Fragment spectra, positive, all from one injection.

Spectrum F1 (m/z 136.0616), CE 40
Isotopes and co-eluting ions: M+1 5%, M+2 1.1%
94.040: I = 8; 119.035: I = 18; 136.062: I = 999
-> Ion formula C5H6N5+; adduct and structure open. Observed at 384 s.
Fragment ions: 136.062: C5H6N5+ (precursor); 119.035: C5H3N4+ loss of NH3; 94.040: C4H4N3+ loss of CH2N2

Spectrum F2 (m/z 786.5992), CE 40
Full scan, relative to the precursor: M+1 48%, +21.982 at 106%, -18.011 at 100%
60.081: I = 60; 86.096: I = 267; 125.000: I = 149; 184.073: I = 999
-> Fragments are those of a phosphatidylcholine. Mass fits PC 36:2, C44H84NO8P, as [M+H]+. Only the total of carbons and double bonds is known. Observed at 219 s.
Fragment ions: 184.073: C5H15NO4P+; 125.000: C2H6O4P+; 86.096: C5H12N+; 60.081: C3H10N+

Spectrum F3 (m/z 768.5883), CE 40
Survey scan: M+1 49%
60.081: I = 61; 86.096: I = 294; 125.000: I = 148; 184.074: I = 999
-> [M+H]+ of PC O-36:4, C44H82NO7P (rule-based lipid annotation). Observed at 214 s.
Fragment ions: 184.074: C5H15NO4P+; 125.000: C2H6O4P+; 86.096: C5H12N+; 60.081: C3H10N+

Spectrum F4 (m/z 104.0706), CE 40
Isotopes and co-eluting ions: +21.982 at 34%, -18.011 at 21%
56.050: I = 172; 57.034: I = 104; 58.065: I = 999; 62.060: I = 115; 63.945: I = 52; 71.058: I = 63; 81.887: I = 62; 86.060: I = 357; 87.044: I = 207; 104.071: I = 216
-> Likely formula C4H9NO2 ([M+H]+, ion C4H10NO2+). Observed at 243 s.
Fragment ions: 104.071: C4H10NO2+ (precursor); 87.044: C4H7O2+ loss of NH3; 86.060: C4H8NO+ loss of H2O; 62.060: C2H8NO+ loss of C2H2O; 58.065: C3H8N+ loss of CH2O2; 57.034: C3H5O+ loss of CH5NO; 56.050: C3H6N+ loss of CH4O2

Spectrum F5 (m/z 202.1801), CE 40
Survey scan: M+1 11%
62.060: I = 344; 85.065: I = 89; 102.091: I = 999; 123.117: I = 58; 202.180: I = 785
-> Level 2: 4-Hydroxy-1-(2-hydroxyethyl)-2,2,6,6-tetramethylpiperidine | C11H23NO2 | [M+H]+ | CC1(C)CC(O)CC(C)(C)N1CCO. Observed at 356 s.
Fragment ions: 202.180: C11H24NO2+ (precursor); 123.117: C9H15+ loss of C2H9NO2; 102.091: C5H12NO+; 85.065: C5H9O+; 62.060: C2H8NO+

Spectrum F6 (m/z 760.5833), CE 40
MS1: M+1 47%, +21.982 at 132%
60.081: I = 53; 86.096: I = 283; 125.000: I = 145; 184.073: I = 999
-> Level 3: PC 34:1 | C42H82NO8P | [M+H]+. Observed at 219 s.
Fragment ions: 184.073: C5H15NO4P+; 125.000: C2H6O4P+; 86.096: C5H12N+; 60.081: C3H10N+

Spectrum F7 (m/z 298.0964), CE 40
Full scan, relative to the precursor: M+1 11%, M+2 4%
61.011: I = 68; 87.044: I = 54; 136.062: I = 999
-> C11H15N5O3S, seen as [M+H]+; assigned to 5'-methylthioadenosine, CSCC1OC(n2cnc3c(N)ncnc32)C(O)C1O. Observed at 249 s.
Fragment ions: 136.062: C5H6N5+ protonated adenine; 87.044: C4H7O2+; 61.011: C2H5S+
Ranked candidates for C11H15N5O3S [M+H]+: 5'-methylthioadenosine, CSCC1OC(n2cnc3c(N)ncnc32)C(O)C1O (96%); not listed (4%)

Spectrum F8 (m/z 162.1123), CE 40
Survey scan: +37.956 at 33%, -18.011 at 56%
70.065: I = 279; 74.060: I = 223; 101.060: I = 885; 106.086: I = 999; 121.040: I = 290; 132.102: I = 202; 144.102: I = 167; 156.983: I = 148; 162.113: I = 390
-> Ion formula probably C7H16NO3+. Observed at 402 s.
Fragment ions: 162.113: C7H16NO3+ (precursor); 144.102: C7H14NO2+ loss of H2O; 132.102: C6H14NO2+ loss of CH2O; 106.086: C4H12NO2+ loss of C3H4O; 101.060: C5H9O2+ loss of C2H7NO; 74.060: C3H8NO+ loss of C4H8O2; 70.065: C4H8N+ loss of C3H8O3

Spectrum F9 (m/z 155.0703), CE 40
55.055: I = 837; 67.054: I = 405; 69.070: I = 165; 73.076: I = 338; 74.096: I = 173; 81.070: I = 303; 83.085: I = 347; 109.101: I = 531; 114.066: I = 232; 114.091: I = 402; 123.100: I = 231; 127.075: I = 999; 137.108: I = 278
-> Ion formula C8H11O3+; adduct and structure open. Observed at 322 s.
Fragment ions: 127.075: C7H11O2+ loss of CO; 83.085: C6H11+ loss of C2O3; 81.070: C6H9+ loss of C2H2O3; 69.070: C5H9+ loss of C3H2O3; 67.054: C5H7+ loss of C3H4O3; 55.055: C4H7+

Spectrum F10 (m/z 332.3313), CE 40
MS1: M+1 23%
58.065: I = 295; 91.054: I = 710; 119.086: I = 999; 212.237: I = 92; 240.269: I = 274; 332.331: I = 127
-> Ion formula probably C23H42N+. Observed at 226 s.
Fragment ions: 332.331: C23H42N+ (precursor); 240.269: C16H34N+ loss of C7H8; 212.237: C14H30N+; 119.086: C9H11+; 91.054: C7H7+; 58.065: C3H8N+

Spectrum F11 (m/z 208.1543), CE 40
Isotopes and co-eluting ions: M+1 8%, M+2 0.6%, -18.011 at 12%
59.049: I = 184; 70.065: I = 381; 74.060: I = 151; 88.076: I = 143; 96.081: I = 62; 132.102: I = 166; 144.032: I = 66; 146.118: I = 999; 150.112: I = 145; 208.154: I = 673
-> Ion formula C9H22NO4+; adduct and structure open. Observed at 356 s.
Fragment ions: 208.154: C9H22NO4+ (precursor); 150.112: C6H16NO3+ loss of C3H6O; 146.118: C7H16NO2+ loss of C2H6O2; 132.102: C6H14NO2+ loss of C3H8O2; 96.081: C6H10N+; 88.076: C4H10NO+; 74.060: C3H8NO+; 70.065: C4H8N+; 59.049: C3H7O+
Ranked candidates for C9H22NO4 [M]+: tris(2-hydroxyethyl)-(2-hydroxypropyl)azanium, CC(O)C[N+](CCO)(CCO)CCO (19%); not listed (81%)

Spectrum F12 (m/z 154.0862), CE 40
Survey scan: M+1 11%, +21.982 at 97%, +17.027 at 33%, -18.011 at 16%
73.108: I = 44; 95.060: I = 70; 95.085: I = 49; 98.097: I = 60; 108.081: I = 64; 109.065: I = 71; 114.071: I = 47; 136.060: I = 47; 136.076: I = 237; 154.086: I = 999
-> Ion formula C8H12NO2+; adduct and structure open. Observed at 275 s.
Fragment ions: 154.086: C8H12NO2+ (precursor); 136.076: C8H10NO+ loss of H2O; 109.065: C7H9O+ loss of CH3NO; 108.081: C7H10N+ loss of CH2O2; 98.097: C6H12N+ loss of C2O2; 95.085: C7H11+ loss of CHNO2
Ranked candidates for C8H11NO2 [M+H]+: 4-Deoxypyridoxine, Cc1ncc(CO)c(C)c1O (15%); Dopamine, NCCc1ccc(O)c(O)c1 (5%); not listed (80%)

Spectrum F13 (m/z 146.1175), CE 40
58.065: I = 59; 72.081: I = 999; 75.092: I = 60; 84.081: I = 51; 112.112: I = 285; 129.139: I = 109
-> Ion formula C7H16NO2+; adduct and structure open. Observed at 251 s.
Fragment ions: 84.081: C5H10N+ loss of C2H6O2; 72.081: C4H10N+ loss of C3H6O2; 58.065: C3H8N+ loss of C4H8O2

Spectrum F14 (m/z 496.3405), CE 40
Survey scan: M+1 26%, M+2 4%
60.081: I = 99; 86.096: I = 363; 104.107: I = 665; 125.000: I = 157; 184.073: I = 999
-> [M+H]+ of LPC 16:0, C24H50NO7P (rule-based lipid annotation). Observed at 226 s.
Fragment ions: 184.073: C5H15NO4P+; 125.000: C2H6O4P+; 104.107: C5H14NO+; 86.096: C5H12N+; 60.081: C3H10N+

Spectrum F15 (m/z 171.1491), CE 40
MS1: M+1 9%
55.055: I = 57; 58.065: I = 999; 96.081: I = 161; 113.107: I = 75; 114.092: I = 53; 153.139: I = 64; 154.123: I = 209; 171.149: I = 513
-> Likely formula C9H18N2O ([M+H]+, ion C9H19N2O+). Observed at 354 s.
Fragment ions: 171.149: C9H19N2O+ (precursor); 154.123: C9H16NO+ loss of NH3; 153.139: C9H17N2+ loss of H2O; 114.092: C6H12NO+ loss of C3H7N; 113.107: C6H13N2+ loss of C3H6O; 96.081: C6H10N+ loss of C3H9NO; 58.065: C3H8N+; 55.055: C4H7+
Ranked candidates for C9H18N2O [M+H]+: CC1(C)CC(=NO)CC(C)(C)N1 (38%); not listed (62%)

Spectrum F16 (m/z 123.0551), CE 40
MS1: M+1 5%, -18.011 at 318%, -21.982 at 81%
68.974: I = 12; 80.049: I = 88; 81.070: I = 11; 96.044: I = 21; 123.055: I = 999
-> Likely formula C6H6N2O ([M+H]+, ion C6H7N2O+). Observed at 414 s.
Fragment ions: 123.055: C6H7N2O+ (precursor); 96.044: C5H6NO+ loss of HCN; 80.049: C5H6N+ loss of HNCO
Ranked candidates for C6H6N2O [M+H]+: Nicotinamide, NC(=O)c1cccnc1 (48%); Isonicotinamide, NC(=O)c1ccncc1 (35%); not listed (17%)

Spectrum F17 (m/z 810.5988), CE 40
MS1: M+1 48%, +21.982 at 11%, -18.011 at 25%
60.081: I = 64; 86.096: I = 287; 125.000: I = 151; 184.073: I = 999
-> PC 38:4, C46H84NO8P, [M+H]+; phosphatidylcholine by its class-specific fragments. Observed at 214 s.
Fragment ions: 184.073: C5H15NO4P+; 125.000: C2H6O4P+; 86.096: C5H12N+; 60.081: C3H10N+

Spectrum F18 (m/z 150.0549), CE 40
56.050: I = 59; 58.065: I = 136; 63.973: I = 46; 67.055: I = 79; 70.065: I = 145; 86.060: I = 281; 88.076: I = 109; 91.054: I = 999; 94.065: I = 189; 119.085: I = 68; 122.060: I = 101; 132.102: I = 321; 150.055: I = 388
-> Ion formula C8H8NO2+; adduct and structure open. Observed at 332 s.
Fragment ions: 150.055: C8H8NO2+ (precursor); 122.060: C7H8NO+ loss of CO; 94.065: C6H8N+ loss of C2O2; 91.054: C7H7+ loss of CHNO2; 67.055: C5H7+ loss of C3HNO2

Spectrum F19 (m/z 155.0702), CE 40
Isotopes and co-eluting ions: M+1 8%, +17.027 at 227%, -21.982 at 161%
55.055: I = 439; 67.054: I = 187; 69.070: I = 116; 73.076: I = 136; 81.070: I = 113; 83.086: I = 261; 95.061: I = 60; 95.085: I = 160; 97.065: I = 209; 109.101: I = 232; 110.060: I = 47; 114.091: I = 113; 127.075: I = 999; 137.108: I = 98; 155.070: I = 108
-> Ion formula C8H11O3+; adduct and structure open. Observed at 271 s.
Fragment ions: 155.070: C8H11O3+ (precursor); 127.075: C7H11O2+ loss of CO; 97.065: C6H9O+ loss of C2H2O2; 83.086: C6H11+ loss of C2O3; 81.070: C6H9+ loss of C2H2O3; 69.070: C5H9+ loss of C3H2O3; 67.054: C5H7+ loss of C3H4O3; 55.055: C4H7+

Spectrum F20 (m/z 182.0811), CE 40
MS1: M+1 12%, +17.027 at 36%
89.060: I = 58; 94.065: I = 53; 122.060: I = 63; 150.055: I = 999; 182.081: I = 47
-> Likely formula C9H11NO3 ([M+H]+, ion C9H12NO3+). Observed at 245 s.
Fragment ions: 182.081: C9H12NO3+ (precursor); 150.055: C8H8NO2+ loss of CH4O; 122.060: C7H8NO+ loss of C2H4O2; 94.065: C6H8N+ loss of C3H4O3; 89.060: C4H9O2+ loss of C5H3NO

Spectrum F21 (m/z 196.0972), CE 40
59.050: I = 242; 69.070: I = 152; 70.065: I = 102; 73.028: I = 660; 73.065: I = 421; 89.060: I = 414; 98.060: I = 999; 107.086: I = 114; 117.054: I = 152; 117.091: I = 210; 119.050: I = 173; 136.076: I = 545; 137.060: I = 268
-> Ion formula C10H14NO3+; adduct and structure open. Observed at 216 s.
Fragment ions: 137.060: C8H9O2+ loss of C2H5NO; 136.076: C8H10NO+ loss of C2H4O2; 119.050: C8H7O+ loss of C2H7NO2; 117.054: C5H9O3+ loss of C5H5N; 107.086: C8H11+ loss of C2H3NO3; 98.060: C5H8NO+ loss of C5H6O2; 89.060: C4H9O2+; 73.065: C4H9O+; 73.028: C3H5O2+; 70.065: C4H8N+; 69.070: C5H9+; 59.050: C3H7O+
Ranked candidates for C10H13NO3 [M+H]+: Tyrosine methyl ester, COC(=O)C(N)Cc1ccc(O)cc1 (26%); N-Acetyldopamine, CC(=O)NCCc1ccc(O)c(O)c1 (6%); not listed (68%)

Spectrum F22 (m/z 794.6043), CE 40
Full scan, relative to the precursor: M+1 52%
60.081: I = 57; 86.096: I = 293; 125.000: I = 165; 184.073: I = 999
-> Lipid: PC O-38:5 (C46H84NO7P, [M+H]+). Observed at 213 s.
Fragment ions: 184.073: C5H15NO4P+; 125.000: C2H6O4P+; 86.096: C5H12N+; 60.081: C3H10N+

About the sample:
Organism: Mus musculus
Mass spectrometer: Thermo Q Exactive Plus Orbitrap
Treatment: untreated
Material: bone marrow-derived macrophages
Genotype: wild type
This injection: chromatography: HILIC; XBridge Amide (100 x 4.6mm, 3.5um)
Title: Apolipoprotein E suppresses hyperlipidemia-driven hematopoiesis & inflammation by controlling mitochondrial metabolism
